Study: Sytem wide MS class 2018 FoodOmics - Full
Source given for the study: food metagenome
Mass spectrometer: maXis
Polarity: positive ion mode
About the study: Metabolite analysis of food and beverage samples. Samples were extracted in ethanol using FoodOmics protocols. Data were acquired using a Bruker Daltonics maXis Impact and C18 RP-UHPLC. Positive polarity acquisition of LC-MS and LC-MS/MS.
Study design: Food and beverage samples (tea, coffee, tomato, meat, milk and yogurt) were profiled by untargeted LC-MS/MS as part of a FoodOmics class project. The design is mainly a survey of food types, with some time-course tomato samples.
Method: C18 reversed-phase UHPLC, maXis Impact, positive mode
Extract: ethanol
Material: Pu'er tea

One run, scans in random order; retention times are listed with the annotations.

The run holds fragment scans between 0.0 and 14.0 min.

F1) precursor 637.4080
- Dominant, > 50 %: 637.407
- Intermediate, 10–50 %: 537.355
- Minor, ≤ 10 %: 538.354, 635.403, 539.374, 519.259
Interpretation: C37H58NaO7+; most likely C37H58O7 as [M+Na]+. No structure assigned. Retention 8.22 min.
Possible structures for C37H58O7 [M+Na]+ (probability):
CC=C(C)C(=O)OC1CC(C)(C)CC2C3=CCC4C5(C)CCC(O)C(C)(C)C5CCC4(C)C3(C)C(O)C(O)C12COC(C)=O: 11%
CC=C(C)C(=O)OC1C(O)C2(COC(C)=O)C(O)CC3(C)C(=CCC4C5(C)CCC(O)C(C)(C)C5CCC43C)C2CC1(C)C: 6%
CC=C(C)C(=O)OC1CC(C)(C)CC2C3=CCC4C5(C)CCC(O)C(C)(C)C5CCC4(C)C3(C)C(O)C(OC(C)=O)C12CO: 5%
CC=C(C)C(=O)OC1CC(C)(C)CC2C3=CCC4C5(C)CCC(O)C(C)(C)C5CCC4(C)C3(C)C(OC(C)=O)C(O)C12CO: 5%
something else: 73%
Peak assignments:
539.374 C34H51O5+ (loss of C3H7NaO2)
537.355 C32H50NaO5+

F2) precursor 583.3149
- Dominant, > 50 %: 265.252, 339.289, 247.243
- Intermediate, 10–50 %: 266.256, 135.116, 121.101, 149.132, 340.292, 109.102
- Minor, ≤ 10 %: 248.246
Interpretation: C27H51O11S+; most likely C27H50O11S as [M+H]+. No structure assigned. Class: Glycerolipids. Retention 7.07 min.
Peak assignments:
339.289 C21H39O3+
265.252 C18H33O+
247.243 C18H31+
149.132 C11H17+
135.116 C10H15+
121.101 C9H13+
109.102 C8H13+

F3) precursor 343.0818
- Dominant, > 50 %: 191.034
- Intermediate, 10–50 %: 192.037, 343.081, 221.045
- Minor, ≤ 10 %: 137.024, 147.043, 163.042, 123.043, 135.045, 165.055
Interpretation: C18H15O7+; most likely C18H14O7 as [M+H]+. No structure assigned. Class: Flavonoids. Retention 4.11 min.
Possible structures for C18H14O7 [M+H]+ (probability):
O=c1ccc2c(O)cc3c(c2o1)CC(O)C(c1ccc(O)c(O)c1)O3: 14%
Phyllocoumarin, O=c1ccc2c3c(c(O)cc2o1)CC(O)C(c1ccc(O)c(O)c1)O3: 10%
something else: 76%
Peak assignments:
343.081 C18H15O7+ (precursor)
221.045 C11H9O5+
191.034 C10H7O4+
165.055 C9H9O3+
147.043 C9H7O2+
135.045 C8H7O2+
123.043 C7H7O2+

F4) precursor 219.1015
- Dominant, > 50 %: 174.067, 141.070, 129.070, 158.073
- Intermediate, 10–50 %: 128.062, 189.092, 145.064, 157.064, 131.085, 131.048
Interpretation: The ion is C13H15O3+. Retention 3.90 min.
Peak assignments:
189.092 C12H13O2+ (loss of CH2O)
174.067 C11H10O2+•
158.073 C11H10O+•
145.064 C10H9O+ (loss of C3H6O2)
141.070 C11H9+ (loss of C2H6O3)
131.085 C10H11+ (loss of C3H4O3)
129.070 C10H9+ (loss of C3H6O3)
128.062 C10H8+•

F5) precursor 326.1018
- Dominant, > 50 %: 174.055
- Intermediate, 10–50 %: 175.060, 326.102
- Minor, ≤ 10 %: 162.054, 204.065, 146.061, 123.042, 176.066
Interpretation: C18H16NO5+; most likely C18H15NO5 as [M+H]+. No structure assigned. Retention 3.33 min.
Peak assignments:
326.102 C18H16NO5+ (precursor)
204.065 C11H10NO3+
174.055 C10H8NO2+
162.054 C9H8NO2+
146.061 C9H8NO+

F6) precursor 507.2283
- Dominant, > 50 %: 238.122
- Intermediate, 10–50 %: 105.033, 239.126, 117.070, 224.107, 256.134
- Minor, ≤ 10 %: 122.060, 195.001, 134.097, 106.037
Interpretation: Level 2: Asperphenamate | C32H30N2O4 | [M+H]+ | O=C(NC(COC(=O)C(Cc1ccccc1)NC(=O)c1ccccc1)Cc1ccccc1)c1ccccc1. Compound class: Organic acids and derivatives / Carboxylic acids and derivatives. Retention 6.95 min.
Peak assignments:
256.134 C16H18NO2+
238.122 C16H16NO+
224.107 C15H14NO+
134.097 C9H12N+
122.060 C7H8NO+
117.070 C9H9+
105.033 C7H5O+ benzoyl

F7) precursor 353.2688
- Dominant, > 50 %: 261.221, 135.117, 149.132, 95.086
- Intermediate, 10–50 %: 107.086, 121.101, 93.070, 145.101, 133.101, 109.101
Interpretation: The ion is C21H37O4+. Class: Fatty Acyls. Retention 6.85 min.
Peak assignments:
261.221 C18H29O+ (loss of C3H8O3)
149.132 C11H17+
145.101 C11H13+
135.117 C10H15+
133.101 C10H13+
121.101 C9H13+
109.101 C8H13+
107.086 C8H11+
95.086 C7H11+
93.070 C7H9+

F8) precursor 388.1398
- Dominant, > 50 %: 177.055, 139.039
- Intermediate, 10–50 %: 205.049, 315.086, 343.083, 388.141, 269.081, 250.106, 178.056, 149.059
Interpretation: The ion is C20H22NO7+. Retention 4.04 min.
Peak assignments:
388.141 C20H22NO7+ (precursor)
315.086 C17H15O6+ (loss of C3H7NO)
269.081 C16H13O4+
205.049 C11H9O4+
177.055 C10H9O3+
149.059 C9H9O2+
139.039 C7H7O3+

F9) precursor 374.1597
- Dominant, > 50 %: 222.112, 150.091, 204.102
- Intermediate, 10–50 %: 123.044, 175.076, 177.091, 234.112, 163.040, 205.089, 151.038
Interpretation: C20H24NO6+; most likely C20H23NO6 as [M+H]+. No structure assigned. Class: Flavonoids. Retention 3.60 min.
Possible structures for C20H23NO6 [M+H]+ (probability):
Oc1ccc(C2Oc3cc(O)c(C4CCCCN4)c(O)c3CC2O)cc1O (in silico): 8%
Oc1ccc(C2Oc3c(c(O)cc(O)c3C3CCCCN3)CC2O)cc1O (in silico): 4%
something else: 88%
Peak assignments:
234.112 C13H16NO3+
222.112 C12H16NO3+
205.089 C15H11N+•
204.102 C12H14NO2+
177.091 C11H13O2+
175.076 C11H11O2+
163.040 C9H7O3+
151.038 C8H7O3+
150.091 C9H12NO+
123.044 C7H7O2+

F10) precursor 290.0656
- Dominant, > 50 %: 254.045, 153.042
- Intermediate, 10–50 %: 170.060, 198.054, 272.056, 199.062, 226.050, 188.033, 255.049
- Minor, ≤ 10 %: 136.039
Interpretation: C14H12NO6+; most likely C14H11NO6 as [M+H]+. No structure assigned. Class: Benzene and substituted derivatives. Retention 3.60 min.
Possible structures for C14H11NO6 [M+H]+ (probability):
5-(3-carboxy-4-hydroxyanilino)-2-hydroxybenzoic acid, O=C(O)c1cc(Nc2ccc(O)c(C(=O)O)c2)ccc1O: 18%
something else: 82%
Peak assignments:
272.056 C14H10NO5+ (loss of H2O)
254.045 C14H8NO4+ (loss of 2 H2O)
226.050 C13H8NO3+ (loss of CH2O2 + H2O)
198.054 C12H8NO2+ (loss of C2H4O4)
170.060 C11H8NO+
153.042 C7H7NO3+•
136.039 C7H6NO2+

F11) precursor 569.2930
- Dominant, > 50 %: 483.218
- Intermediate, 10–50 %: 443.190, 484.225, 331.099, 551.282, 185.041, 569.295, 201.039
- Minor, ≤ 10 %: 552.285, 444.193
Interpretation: C27H35F2N10O2+ fits the precursor and fragments; [M+H]+ of C27H34F2N10O2. Structure not assigned. Retention 5.92 min.
Peak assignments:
569.295 C27H35F2N10O2+ (precursor)
551.282 C27H33F2N10O+ (loss of H2O)
483.218 C22H25F2N10O+ (loss of C5H10O)
185.041 C9H7F2O2+

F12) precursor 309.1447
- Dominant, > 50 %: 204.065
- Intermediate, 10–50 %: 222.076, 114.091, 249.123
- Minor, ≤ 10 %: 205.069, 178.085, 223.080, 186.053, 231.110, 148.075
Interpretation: C15H21N2O5+; most likely C15H20N2O5 as [M+H]+. No structure assigned. Class: Benzene and substituted derivatives. Retention 3.16 min.
Peak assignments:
249.123 C13H17N2O3+ (loss of C2H4O2)
222.076 C11H12NO4+ (loss of C4H9NO)
204.065 C11H10NO3+
114.091 C6H12NO+

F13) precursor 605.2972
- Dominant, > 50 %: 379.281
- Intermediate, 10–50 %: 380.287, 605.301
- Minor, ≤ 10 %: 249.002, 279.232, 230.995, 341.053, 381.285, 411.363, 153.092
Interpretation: C27H50NaO11S+; most likely C27H50O11S as [M+Na]+. No structure assigned. Class: Glycerolipids. Retention 7.08 min.
Peak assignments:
605.301 C27H50NaO11S+ (precursor)
379.281 C21H40NaO4+
341.053 C11H17O10S+
279.232 C18H31O2+
230.995 C8H7O6S+

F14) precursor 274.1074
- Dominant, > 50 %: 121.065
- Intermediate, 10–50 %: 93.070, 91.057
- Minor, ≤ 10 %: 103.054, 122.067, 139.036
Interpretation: The ion is C15H16NO4+. Retention 3.47 min.
Peak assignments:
121.065 C8H9O+
103.054 C8H7+
93.070 C7H9+

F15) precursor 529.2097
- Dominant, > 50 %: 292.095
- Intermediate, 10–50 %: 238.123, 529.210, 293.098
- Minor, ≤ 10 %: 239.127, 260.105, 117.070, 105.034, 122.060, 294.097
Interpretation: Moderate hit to Asperphenamate, O=C(NC(COC(=O)C(Cc1ccccc1)NC(=O)c1ccccc1)Cc1ccccc1)c1ccccc1; C32H30N2O4 as [M+Na]+. The formula is firmer than the structure. Compound class: Carboxylic acids and derivatives. Retention 6.93 min.
Peak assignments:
529.210 C32H30N2NaO4+ (precursor)
292.095 C16H15NNaO3+
260.105 C16H15NNaO+
238.123 C16H16NO+
122.060 C7H8NO+
117.070 C9H9+
105.034 C7H5O+

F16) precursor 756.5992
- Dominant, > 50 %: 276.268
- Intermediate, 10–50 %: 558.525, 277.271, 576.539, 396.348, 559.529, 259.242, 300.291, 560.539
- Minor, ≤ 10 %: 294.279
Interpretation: C43H82NO9+; most likely C43H81NO9 as [M+H]+. No structure assigned. Class: Sphingolipids. Retention 10.70 min.
Peak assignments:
560.539 C37H70NO2+
559.529 C34H71O5+
558.525 C37H68NO2+
396.348 C24H46NO3+
300.291 C18H38NO2+
294.279 C19H36NO+
276.268 C19H34N+
259.242 C19H31+

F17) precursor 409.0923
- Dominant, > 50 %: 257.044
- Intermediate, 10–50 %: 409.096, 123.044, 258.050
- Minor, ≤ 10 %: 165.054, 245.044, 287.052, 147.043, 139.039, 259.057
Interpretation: C22H17O8+; most likely C22H16O8 as [M+H]+. No structure assigned. Class: Flavonoids. Retention 4.21 min.
Possible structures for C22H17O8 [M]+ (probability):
Oc1cc(O)c2cc3c4c(c(O)cc3[o+]c2c1)CC(O)C(c1ccc(O)c(O)c1)O4: 14%
something else: 86%
Peak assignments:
409.096 C22H17O8+ (precursor)
257.044 C14H9O5+
245.044 C13H9O5+
165.054 C9H9O3+
139.039 C7H7O3+
123.044 C7H7O2+

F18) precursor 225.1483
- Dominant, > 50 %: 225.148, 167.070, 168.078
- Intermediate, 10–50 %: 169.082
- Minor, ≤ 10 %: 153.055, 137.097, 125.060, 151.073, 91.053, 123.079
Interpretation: C13H21O3+; most likely C13H20O3 as [M+H]+. No structure assigned. Class: Pyrans. Retention 6.22 min.
Possible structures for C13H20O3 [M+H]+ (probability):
CCCCC(C)c1cc(OC)c(C)c(=O)o1 (in silico): 7%
6-butan-2-yl-4-hydroxy-3-(2-methylpropyl)pyran-2-one, CCC(C)c1cc(O)c(CC(C)C)c(=O)o1: 6%
CCCCC(C)c1oc(=O)c(C)c(O)c1C (in silico): 4%
something else: 83%
Peak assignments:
225.148 C13H21O3+ (precursor)
168.078 C9H12O3+•
167.070 C9H11O3+ (loss of C4H10)
153.055 C8H9O3+ (loss of C5H12)
125.060 C7H9O2+

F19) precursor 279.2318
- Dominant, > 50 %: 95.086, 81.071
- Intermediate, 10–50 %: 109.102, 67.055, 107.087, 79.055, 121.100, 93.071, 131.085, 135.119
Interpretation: The ion is C18H31O2+. Class: Fatty Acyls. Retention 7.04 min.
Peak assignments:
131.085 C10H11+
121.100 C9H13+
109.102 C8H13+
95.086 C7H11+
93.071 C7H9+
81.071 C6H9+
79.055 C6H7+

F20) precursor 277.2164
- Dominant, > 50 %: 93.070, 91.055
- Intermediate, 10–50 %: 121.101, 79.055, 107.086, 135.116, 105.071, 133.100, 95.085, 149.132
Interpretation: The ion is C18H29O2+. Class: Fatty Acyls. May be an in-source fragment. Retention 6.69 min.
Peak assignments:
149.132 C11H17+
121.101 C9H13+
107.086 C8H11+
105.071 C8H9+
95.085 C7H11+
93.070 C7H9+
91.055 C7H7+
79.055 C6H7+

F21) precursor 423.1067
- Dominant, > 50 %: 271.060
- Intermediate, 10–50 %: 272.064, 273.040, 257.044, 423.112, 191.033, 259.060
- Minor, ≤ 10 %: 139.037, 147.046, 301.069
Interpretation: C23H19O8+; most likely C23H18O8 as [M+H]+. No structure assigned. Retention 4.16 min.
Peak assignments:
423.112 C23H19O8+ (precursor)
273.040 C14H9O6+
271.060 C15H11O5+
259.060 C14H11O5+
257.044 C14H9O5+
191.033 C10H7O4+

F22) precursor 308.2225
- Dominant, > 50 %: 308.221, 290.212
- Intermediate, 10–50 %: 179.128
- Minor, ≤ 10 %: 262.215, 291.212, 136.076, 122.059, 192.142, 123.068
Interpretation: C18H30NO3+; most likely C18H29NO3 as [M+H]+. No structure assigned. Class: Pyridines and derivatives. Retention 4.72 min.
Peak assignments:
308.221 C18H30NO3+ (precursor)
290.212 C18H28NO2+ (loss of H2O)
136.076 C8H10NO+
122.059 C7H8NO+

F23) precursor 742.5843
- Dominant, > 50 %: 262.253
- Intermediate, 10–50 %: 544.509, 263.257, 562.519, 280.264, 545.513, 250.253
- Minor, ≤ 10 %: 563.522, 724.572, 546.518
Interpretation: C42H80NO9+; most likely C42H79NO9 as [M+H]+. No structure assigned. Class: Sphingolipids. Retention 10.45 min.
Peak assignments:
724.572 C42H78NO8+ (loss of H2O)
562.519 C36H68NO3+
544.509 C36H66NO2+
280.264 C18H34NO+
262.253 C18H32N+
250.253 C17H32N+

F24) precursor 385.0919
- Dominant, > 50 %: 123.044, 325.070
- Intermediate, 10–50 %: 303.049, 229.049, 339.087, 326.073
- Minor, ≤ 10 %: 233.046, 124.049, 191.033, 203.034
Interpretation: The ion is C20H17O8+. Retention 4.35 min.
Peak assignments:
339.087 C19H15O6+ (loss of CH2O2)
325.070 C18H13O6+ (loss of C2H4O2)
303.049 C15H11O7+ (loss of C5H6O)
229.049 C13H9O4+
203.034 C11H7O4+
123.044 C7H7O2+

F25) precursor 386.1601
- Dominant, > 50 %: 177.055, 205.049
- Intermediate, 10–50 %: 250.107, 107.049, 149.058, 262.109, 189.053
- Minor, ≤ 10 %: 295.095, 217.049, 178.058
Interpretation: C21H24NO6+; most likely C21H23NO6 as [M+H]+. No structure assigned. Class: Flavonoids. Retention 3.90 min.
Peak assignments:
250.107 C13H16NO4+
217.049 C12H9O4+
205.049 C11H9O4+
177.055 C10H9O3+
107.049 C7H7O+

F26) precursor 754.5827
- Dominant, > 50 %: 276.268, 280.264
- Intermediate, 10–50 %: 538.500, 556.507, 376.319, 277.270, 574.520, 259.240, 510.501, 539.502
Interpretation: C43H80NO9+; most likely C43H79NO9 as [M+H]+. No structure assigned. Retention 10.48 min.
Peak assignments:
574.520 C37H68NO3+
556.507 C37H66NO2+
280.264 C18H34NO+
276.268 C19H34N+

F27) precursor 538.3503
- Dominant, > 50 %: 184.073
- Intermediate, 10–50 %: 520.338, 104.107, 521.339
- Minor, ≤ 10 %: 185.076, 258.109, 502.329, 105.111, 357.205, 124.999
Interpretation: C26H53NO8P+; most likely C26H52NO8P as [M+H]+. No structure assigned. Class: Glycerophospholipids. Retention 6.04 min.
Peak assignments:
520.338 C26H51NO7P+ (loss of H2O)
184.073 C5H15NO4P+
104.107 C5H14NO+

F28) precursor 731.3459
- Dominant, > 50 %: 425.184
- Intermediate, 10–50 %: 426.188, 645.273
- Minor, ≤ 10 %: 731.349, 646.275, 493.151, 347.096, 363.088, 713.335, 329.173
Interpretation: C38H45F2N8O5+ fits the precursor and fragments; [M+H]+ of C38H44F2N8O5. Structure not assigned. Retention 5.63 min.
Peak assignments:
731.349 C38H45F2N8O5+ (precursor)
645.273 C33H35F2N8O4+ (loss of C5H10O)
493.151 C28H21N4O5+

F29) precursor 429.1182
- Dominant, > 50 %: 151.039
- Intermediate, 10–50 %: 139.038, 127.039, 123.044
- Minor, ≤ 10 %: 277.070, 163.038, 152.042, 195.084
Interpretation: C22H21O9+; most likely C22H20O9 as [M+H]+. No structure assigned. Retention 3.85 min.
Possible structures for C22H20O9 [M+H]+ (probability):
Oc1cc(O)c(Cc2c(O)cc(O)c3c2OC(c2ccc(O)c(O)c2)C(O)C3)c(O)c1: 24%
Catechin 3-O-(1-hydroxy-6-oxo-2-cyclohexene-1-carboxylate), O=C1CCC=CC1(O)C(=O)OC1Cc2c(O)cc(O)cc2OC1c1ccc(O)c(O)c1: 7%
something else: 69%
Peak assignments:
277.070 C14H13O6+
163.038 C9H7O3+
151.039 C8H7O3+
139.038 C7H7O3+
127.039 C6H7O3+
123.044 C7H7O2+

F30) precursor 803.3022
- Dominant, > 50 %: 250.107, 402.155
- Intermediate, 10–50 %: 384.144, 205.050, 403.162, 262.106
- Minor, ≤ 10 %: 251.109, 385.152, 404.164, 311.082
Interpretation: The ion is C42H47N2O14+. Class: Flavonoids. Retention 3.64 min.
Peak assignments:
403.162 C21H25NO7+•
402.155 C21H24NO7+
384.144 C21H22NO6+
250.107 C13H16NO4+
205.050 C11H9O4+
